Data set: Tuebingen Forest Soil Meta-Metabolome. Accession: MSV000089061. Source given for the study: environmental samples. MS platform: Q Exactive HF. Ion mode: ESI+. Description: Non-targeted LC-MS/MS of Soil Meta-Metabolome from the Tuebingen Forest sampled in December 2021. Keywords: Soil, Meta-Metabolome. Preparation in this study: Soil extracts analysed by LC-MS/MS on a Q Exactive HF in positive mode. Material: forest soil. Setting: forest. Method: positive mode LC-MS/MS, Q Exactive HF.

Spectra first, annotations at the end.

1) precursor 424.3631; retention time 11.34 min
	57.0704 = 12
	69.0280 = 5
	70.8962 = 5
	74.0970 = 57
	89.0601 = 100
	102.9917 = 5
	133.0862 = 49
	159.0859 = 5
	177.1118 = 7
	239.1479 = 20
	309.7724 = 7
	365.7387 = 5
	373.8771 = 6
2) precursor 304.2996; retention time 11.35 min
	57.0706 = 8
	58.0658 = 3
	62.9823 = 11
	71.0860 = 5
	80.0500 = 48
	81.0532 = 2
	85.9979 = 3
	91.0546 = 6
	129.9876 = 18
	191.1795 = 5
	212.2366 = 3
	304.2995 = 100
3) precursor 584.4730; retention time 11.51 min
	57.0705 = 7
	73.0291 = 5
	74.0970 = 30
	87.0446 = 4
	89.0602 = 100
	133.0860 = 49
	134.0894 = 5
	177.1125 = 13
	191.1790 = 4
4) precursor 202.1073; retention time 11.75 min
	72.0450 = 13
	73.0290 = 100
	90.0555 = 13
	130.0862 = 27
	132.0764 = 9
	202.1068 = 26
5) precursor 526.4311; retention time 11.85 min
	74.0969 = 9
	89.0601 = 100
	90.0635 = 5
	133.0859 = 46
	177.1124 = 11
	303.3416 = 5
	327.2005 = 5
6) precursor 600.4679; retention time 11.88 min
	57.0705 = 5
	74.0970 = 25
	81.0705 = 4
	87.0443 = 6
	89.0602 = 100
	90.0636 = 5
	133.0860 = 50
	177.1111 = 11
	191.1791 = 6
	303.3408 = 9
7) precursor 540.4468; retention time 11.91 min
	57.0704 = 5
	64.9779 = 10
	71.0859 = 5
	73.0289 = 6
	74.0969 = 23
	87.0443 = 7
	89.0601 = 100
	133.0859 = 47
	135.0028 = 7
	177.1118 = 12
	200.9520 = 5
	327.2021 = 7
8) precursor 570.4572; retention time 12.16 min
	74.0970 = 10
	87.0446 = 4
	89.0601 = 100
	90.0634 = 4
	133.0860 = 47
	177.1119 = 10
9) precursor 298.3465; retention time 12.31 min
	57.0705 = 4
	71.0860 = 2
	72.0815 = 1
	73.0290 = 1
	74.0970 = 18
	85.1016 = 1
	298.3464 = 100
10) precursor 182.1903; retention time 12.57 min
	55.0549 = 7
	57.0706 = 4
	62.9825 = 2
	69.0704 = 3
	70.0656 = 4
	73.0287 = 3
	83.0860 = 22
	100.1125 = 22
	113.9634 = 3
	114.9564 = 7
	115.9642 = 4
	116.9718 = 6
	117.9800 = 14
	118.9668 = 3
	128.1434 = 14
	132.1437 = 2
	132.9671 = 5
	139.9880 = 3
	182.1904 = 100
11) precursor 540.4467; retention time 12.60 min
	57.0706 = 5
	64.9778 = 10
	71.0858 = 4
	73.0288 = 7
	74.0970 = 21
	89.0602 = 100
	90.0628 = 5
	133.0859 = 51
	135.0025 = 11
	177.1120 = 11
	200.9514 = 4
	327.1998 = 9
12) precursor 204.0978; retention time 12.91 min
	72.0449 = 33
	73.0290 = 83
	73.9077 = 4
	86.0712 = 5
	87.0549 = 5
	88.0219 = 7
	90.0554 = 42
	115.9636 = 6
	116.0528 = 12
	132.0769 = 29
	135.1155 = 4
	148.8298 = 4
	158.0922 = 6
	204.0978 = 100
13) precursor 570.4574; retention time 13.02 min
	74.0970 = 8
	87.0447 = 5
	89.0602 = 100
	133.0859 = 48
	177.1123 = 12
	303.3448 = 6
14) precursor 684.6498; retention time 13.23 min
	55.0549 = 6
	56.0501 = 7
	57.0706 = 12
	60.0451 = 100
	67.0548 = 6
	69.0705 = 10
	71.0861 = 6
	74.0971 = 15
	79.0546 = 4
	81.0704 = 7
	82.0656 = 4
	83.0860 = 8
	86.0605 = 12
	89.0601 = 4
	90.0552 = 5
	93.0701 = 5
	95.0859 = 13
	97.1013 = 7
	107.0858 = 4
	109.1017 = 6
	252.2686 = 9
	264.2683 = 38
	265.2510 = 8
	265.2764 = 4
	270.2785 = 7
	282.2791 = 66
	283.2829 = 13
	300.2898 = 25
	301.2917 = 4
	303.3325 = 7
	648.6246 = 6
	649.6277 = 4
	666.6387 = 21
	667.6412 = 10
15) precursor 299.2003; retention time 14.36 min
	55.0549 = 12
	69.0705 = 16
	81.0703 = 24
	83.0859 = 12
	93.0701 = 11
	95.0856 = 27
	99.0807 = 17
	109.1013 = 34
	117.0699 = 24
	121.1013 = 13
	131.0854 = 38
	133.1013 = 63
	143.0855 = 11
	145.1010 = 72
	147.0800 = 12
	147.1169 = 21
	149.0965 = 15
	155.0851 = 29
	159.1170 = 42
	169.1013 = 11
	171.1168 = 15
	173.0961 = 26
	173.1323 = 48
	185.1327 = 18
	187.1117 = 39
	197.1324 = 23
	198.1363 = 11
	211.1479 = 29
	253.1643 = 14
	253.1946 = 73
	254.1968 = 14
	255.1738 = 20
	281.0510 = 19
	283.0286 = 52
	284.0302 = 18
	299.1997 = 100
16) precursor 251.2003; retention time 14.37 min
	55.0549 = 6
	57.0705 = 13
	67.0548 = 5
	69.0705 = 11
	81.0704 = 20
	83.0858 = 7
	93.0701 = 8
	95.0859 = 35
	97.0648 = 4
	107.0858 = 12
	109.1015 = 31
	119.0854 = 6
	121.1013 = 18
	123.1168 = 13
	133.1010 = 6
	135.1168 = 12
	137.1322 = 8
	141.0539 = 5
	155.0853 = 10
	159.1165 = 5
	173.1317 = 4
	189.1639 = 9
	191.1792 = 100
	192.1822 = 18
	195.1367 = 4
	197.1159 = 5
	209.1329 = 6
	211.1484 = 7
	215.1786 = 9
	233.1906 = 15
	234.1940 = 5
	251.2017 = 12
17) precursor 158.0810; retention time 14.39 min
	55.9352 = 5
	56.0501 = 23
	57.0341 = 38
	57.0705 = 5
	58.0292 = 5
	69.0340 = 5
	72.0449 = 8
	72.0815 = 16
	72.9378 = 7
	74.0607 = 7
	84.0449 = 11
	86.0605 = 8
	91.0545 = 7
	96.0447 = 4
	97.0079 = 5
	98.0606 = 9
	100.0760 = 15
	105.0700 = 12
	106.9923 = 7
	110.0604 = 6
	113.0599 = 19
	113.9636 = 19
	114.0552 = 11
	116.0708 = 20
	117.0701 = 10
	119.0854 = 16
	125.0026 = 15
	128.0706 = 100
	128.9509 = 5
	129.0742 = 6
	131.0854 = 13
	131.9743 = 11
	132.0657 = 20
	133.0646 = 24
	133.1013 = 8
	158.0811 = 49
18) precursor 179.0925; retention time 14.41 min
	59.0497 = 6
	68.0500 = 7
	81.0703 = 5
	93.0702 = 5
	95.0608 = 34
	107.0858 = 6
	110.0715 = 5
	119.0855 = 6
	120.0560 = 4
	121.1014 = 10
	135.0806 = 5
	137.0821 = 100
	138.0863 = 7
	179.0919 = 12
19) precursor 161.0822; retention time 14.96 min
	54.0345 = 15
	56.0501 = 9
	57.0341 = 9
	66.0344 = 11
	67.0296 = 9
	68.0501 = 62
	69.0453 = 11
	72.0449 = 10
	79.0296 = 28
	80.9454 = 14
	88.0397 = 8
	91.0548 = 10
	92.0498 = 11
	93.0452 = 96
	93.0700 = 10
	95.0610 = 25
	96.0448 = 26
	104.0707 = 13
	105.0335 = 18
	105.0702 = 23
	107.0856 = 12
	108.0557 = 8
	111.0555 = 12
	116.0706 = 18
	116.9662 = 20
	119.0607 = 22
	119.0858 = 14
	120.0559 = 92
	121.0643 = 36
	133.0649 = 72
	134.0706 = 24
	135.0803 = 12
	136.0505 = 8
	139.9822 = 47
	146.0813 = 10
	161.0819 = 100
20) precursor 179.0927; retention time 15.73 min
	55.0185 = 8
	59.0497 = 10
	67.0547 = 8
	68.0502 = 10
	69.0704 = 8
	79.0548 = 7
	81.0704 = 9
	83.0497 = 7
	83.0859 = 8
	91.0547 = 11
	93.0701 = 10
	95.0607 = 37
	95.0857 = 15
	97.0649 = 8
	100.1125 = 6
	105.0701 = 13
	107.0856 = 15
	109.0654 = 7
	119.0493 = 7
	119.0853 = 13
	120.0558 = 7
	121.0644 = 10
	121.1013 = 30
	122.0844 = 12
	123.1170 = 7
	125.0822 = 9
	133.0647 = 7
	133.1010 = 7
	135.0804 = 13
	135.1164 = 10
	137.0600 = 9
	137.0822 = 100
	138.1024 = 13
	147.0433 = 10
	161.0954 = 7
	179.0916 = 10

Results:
1 (424.3631): Ion formula C22H50NO6+; adduct and structure open.
Annotated peaks: 57.0704 C4H9+
2 (304.2996): [M]+ of C21H38N: Cetylpyridinium, CCCCCCCCCCCCCCCC[n+]1ccccc1, or an isomer much like it. Likely class: Pyridines and derivatives.
Candidates for C21H38N [M]+, with the chance of each: 92% Cetylpyridinium, CCCCCCCCCCCCCCCC[n+]1ccccc1; 8% other
Annotated peaks: 304.2995 C21H38N+ (precursor); 212.2366 C14H30N+ loss of C7H8; 191.1795 C14H23+; 91.0546 C7H7+; 80.0500 C5H6N+; 71.0860 C5H11+; 58.0658 C3H8N+; 57.0706 C4H9+
3 (584.4730): Ion formula C30H66NO9+; adduct and structure open. Estimated probability 0.97.
Annotated peaks: 191.1790 C14H23+; 177.1125 C8H17O4+; 89.0602 C4H9O2+; 87.0446 C4H7O2+; 73.0291 C3H5O2+; 57.0705 C4H9+
4 (202.1073): Ion formula C9H16NO4+; adduct and structure open.
Annotated peaks: 202.1068 C9H16NO4+ (precursor); 130.0862 C6H12NO2+ loss of C3H4O2; 90.0555 C3H8NO2+; 73.0290 C3H5O2+; 72.0450 C3H6NO+
5 (526.4311): Ion C27H60NO8+, likely [M+NH4]+ of C27H56O8; structure open. Likely class: Organooxygen compounds.
Candidates for C27H56O8 [M+NH4]+, with the chance of each: 19% CCCCCCCCCCCCCOCCOCCOCCOCCOCCOCCOCCO; 10% CCCCCCCCCCCC(C)OCCOCCOCCOCCOCCOCCOCCO (in silico); 71% other
6 (600.4679): Ion formula C30H66NO10+; adduct and structure open. Estimated probability 0.99.
Annotated peaks: 191.1791 C14H23+; 89.0602 C4H9O2+; 87.0443 C4H7O2+; 81.0705 C6H9+; 57.0705 C4H9+
7 (540.4468): Ion formula C28H62NO8+; adduct and structure open.
Annotated peaks: 327.2021 C14H31O8+; 87.0443 C4H7O2+; 73.0289 C3H5O2+; 71.0859 C5H11+; 57.0704 C4H9+
8 (570.4572): Ion C29H64NO9+, likely [M+NH4]+ of C29H60O9; structure open. Likely class: Organooxygen compounds. Estimated probability 0.94.
Candidates for C29H60O9 [M+NH4]+, with the chance of each: 26% CCCCCCCCCCCC(C)OCCOCCOCCOCCOCCOCCOCCOCCO; 14% CCCCCCCCCCCCCOCCOCCOCCOCCOCCOCCOCCOCCO; 4% CCCCCCCCCCC(CC)OCCOCCOCCOCCOCCOCCOCCOCCO (in silico); 3% CCCCCCC(CCCCCC)OCCOCCOCCOCCOCCOCCOCCOCCO (in silico); 53% other
Annotated peaks: 177.1119 C8H17O4+; 89.0601 C4H9O2+; 87.0446 C4H7O2+
9 (298.3465): Ion formula C20H44N+; adduct and structure open. Likely class: Organonitrogen compounds.
Annotated peaks: 298.3464 C20H44N+ (precursor); 85.1016 C6H13+; 74.0970 C4H12N+; 72.0815 C4H10N+; 71.0860 C5H11+; 57.0705 C4H9+
10 (182.1903): Ion formula C12H24N+; adduct and structure open. Likely class: Organonitrogen compounds. Estimated probability 1.00.
Annotated peaks: 182.1904 C12H24N+ (precursor); 128.1434 C8H18N+ loss of C4H6; 100.1125 C6H14N+ loss of C6H10; 83.0860 C6H11+ loss of C6H13N; 70.0656 C4H8N+; 69.0704 C5H9+; 57.0706 C4H9+; 55.0549 C4H7+
11 (540.4467): Ion formula C28H62NO8+; adduct and structure open. Likely class: Organooxygen compounds. Estimated probability 0.94.
Annotated peaks: 73.0288 C3H5O2+; 71.0858 C5H11+; 57.0706 C4H9+
12 (204.0978): Best ion formula, uncertain: C7H14N3O4+.
Annotated peaks: 204.0978 C7H14N3O4+ (precursor); 158.0922 C6H12N3O2+ loss of CH2O2; 132.0769 C4H10N3O2+ loss of C3H4O2; 90.0554 C3H8NO2+; 87.0549 C3H7N2O+; 86.0712 C3H8N3+; 73.0290 C3H5O2+; 72.0449 C3H6NO+
13 (570.4574): Ion C29H64NO9+, likely [M+NH4]+ of C29H60O9; structure open. Likely class: Organooxygen compounds. Estimated probability 0.94.
Candidates for C29H60O9 [M+NH4]+, with the chance of each: 26% CCCCCCCCCCCC(C)OCCOCCOCCOCCOCCOCCOCCOCCO; 14% CCCCCCCCCCCCCOCCOCCOCCOCCOCCOCCOCCOCCO; 4% CCCCCCCCCCC(CC)OCCOCCOCCOCCOCCOCCOCCOCCO (in silico); 3% CCCCCCC(CCCCCC)OCCOCCOCCOCCOCCOCCOCCOCCO (in silico); 53% other
Annotated peaks: 177.1123 C8H17O4+; 89.0602 C4H9O2+; 87.0447 C4H7O2+
14 (684.6498): Ion C42H86NO5+, likely [M+H]+ of C42H85NO5; structure open. Likely class: Sphingolipids. Estimated probability 0.99.
Annotated peaks: 666.6387 C42H84NO4+ loss of H2O; 300.2898 C18H38NO2+; 282.2791 C18H36NO+; 264.2683 C18H34N+; 252.2686 C17H34N+; 109.1017 C8H13+; 107.0858 C8H11+; 97.1013 C7H13+; 95.0859 C7H11+; 93.0701 C7H9+; 90.0552 C3H8NO2+; 86.0605 C4H8NO+; 83.0860 C6H11+; 82.0656 C5H8N+; 81.0704 C6H9+; 79.0546 C6H7+; 74.0971 C4H12N+; 71.0861 C5H11+; 69.0705 C5H9+; 67.0548 C5H7+; 60.0451 C2H6NO+; 57.0706 C4H9+; 56.0501 C3H6N+; 55.0549 C4H7+
15 (299.2003): Ion formula C20H27O2+; adduct and structure open. Estimated probability 1.00.
Candidates, with the chance of each: 7% CC(C)c1ccc2c(c1)CC(=O)C1C(C)(C=O)CCCC21C as [M+H]+; 5% CC(C)(O)c1ccc2c(c1)CCC1C(C)(C(=O)O)CCCC21C as [M+H-H2O]+; 4% CC(C)c1ccc2c(c1)C(O)CC1C(C)(C(=O)O)CCCC21C as [M+H-H2O]+; 84% other
Annotated peaks: 299.1997 C20H27O2+ (precursor); 255.1738 C18H23O+ loss of C2H4O; 253.1946 C19H25+ loss of CH2O2; 211.1479 C16H19+ loss of C4H8O2; 197.1324 C15H17+; 187.1117 C13H15O+; 185.1327 C14H17+; 173.1323 C13H17+; 173.0961 C12H13O+; 171.1168 C13H15+; 169.1013 C13H13+; 159.1170 C12H15+; 155.0851 C12H11+; 149.0965 C10H13O+; 147.1169 C11H15+; 147.0800 C10H11O+; 145.1010 C11H13+; 143.0855 C11H11+; 131.0854 C10H11+; 117.0699 C9H9+; 109.1013 C8H13+; 99.0807 C6H11O+; 95.0856 C7H11+; 93.0701 C7H9+; 83.0859 C6H11+; 81.0703 C6H9+; 69.0705 C5H9+; 55.0549 C4H7+
16 (251.2003): Ion C16H27O2+, likely [M+H]+ of C16H26O2; structure open. Estimated probability 0.97.
Candidates for C16H26O2 [M+H]+, with the chance of each: 38% Sclareolide, CC1(C)CCCC2(C)C1CCC1(C)OC(=O)CC12; 4% CC1CCC2C(C)(C)CCCC23CC(=O)OC13C; 4% CC1CC2C(C)(C)CCCC2(C)C2CC(=O)OC12; 3% CC1CCCC2(C)C1CCC(C)C21CCC(=O)O1; 51% other
Annotated peaks: 251.2017 C16H27O2+ (precursor); 233.1906 C16H25O+ loss of H2O; 191.1792 C14H23+ loss of C2H4O2; 189.1639 C14H21+ loss of C2H6O2; 137.1322 C10H17+; 135.1168 C10H15+; 123.1168 C9H15+; 119.0854 C9H11+; 109.1015 C8H13+; 107.0858 C8H11+; 97.0648 C6H9O+; 95.0859 C7H11+; 93.0701 C7H9+; 83.0858 C6H11+; 81.0704 C6H9+; 69.0705 C5H9+; 67.0548 C5H7+; 57.0705 C4H9+; 55.0549 C4H7+
17 (158.0810): Ion formula C7H12NO3+; adduct and structure open.
Annotated peaks: 158.0811 C7H12NO3+ (precursor); 132.0657 C5H10NO3+ loss of C2H2; 128.0706 C6H10NO2+ loss of CH2O; 116.0708 C5H10NO2+ loss of C2H2O; 114.0552 C5H8NO2+ loss of C2H4O; 113.0599 C6H9O2+ loss of CH3NO; 110.0604 C6H8NO+ loss of CH4O2; 100.0760 C5H10NO+ loss of C2H2O2; 98.0606 C5H8NO+ loss of C2H4O2; 96.0447 C5H6NO+ loss of C2H6O2; 86.0605 C4H8NO+ loss of C3H4O2; 84.0449 C4H6NO+ loss of C3H6O2; 74.0607 C3H8NO+ loss of C4H4O2; 72.0815 C4H10N+ loss of C3H2O3; 72.0449 C3H6NO+ loss of C4H6O2; 69.0340 C4H5O+ loss of C3H7NO2; 58.0292 C2H4NO+; 57.0705 C4H9+; 57.0341 C3H5O+; 56.0501 C3H6N+
18 (179.0925): Ion formula C8H11N4O+; adduct and structure open. Estimated probability 1.00.
Annotated peaks: 179.0919 C8H11N4O+ (precursor); 137.0821 C6H9N4+ loss of C2H2O; 120.0560 C6H6N3+ loss of C2H5NO; 110.0715 C5H8N3+ loss of C3H3NO; 95.0608 C5H7N2+ loss of C3H4N2O; 81.0703 C6H9+ loss of C2H2N4O; 68.0500 C4H6N+; 59.0497 C3H7O+
19 (161.0822): Ion formula C8H9N4+; adduct and structure open. Estimated probability 0.96.
Annotated peaks: 161.0819 C8H9N4+ (precursor); 121.0643 C6H7N3+•; 120.0559 C6H6N3+ loss of C2H3N; 119.0607 C7H7N2+ loss of CH2N2; 108.0557 C5H6N3+ loss of C3H3N; 95.0610 C5H7N2+ loss of C3H2N2; 93.0452 C5H5N2+ loss of C3H4N2; 92.0498 C6H6N+ loss of C2H3N3; 79.0296 C4H3N2+ loss of C4H6N2; 69.0453 C3H5N2+ loss of C5H4N2; 68.0501 C4H6N+ loss of C4H3N3; 67.0296 C3H3N2+ loss of C5H6N2; 66.0344 C4H4N+ loss of C4H5N3; 56.0501 C3H6N+; 54.0345 C3H4N+
20 (179.0927): Best ion formula, uncertain: C8H11N4O+. Estimated probability 0.60.
Annotated peaks: 179.0916 C8H11N4O+ (precursor); 137.0822 C6H9N4+ loss of C2H2O; 125.0822 C5H9N4+ loss of C3H2O; 122.0844 C7H10N2+•; 120.0558 C6H6N3+ loss of C2H5NO; 95.0607 C5H7N2+ loss of C3H4N2O; 83.0859 C6H11+ loss of C2N4O; 83.0497 C5H7O+ loss of C3H4N4; 81.0704 C6H9+ loss of C2H2N4O; 79.0548 C6H7+; 69.0704 C5H9+; 68.0502 C4H6N+; 67.0547 C5H7+; 59.0497 C3H7O+; 55.0185 C3H3O+
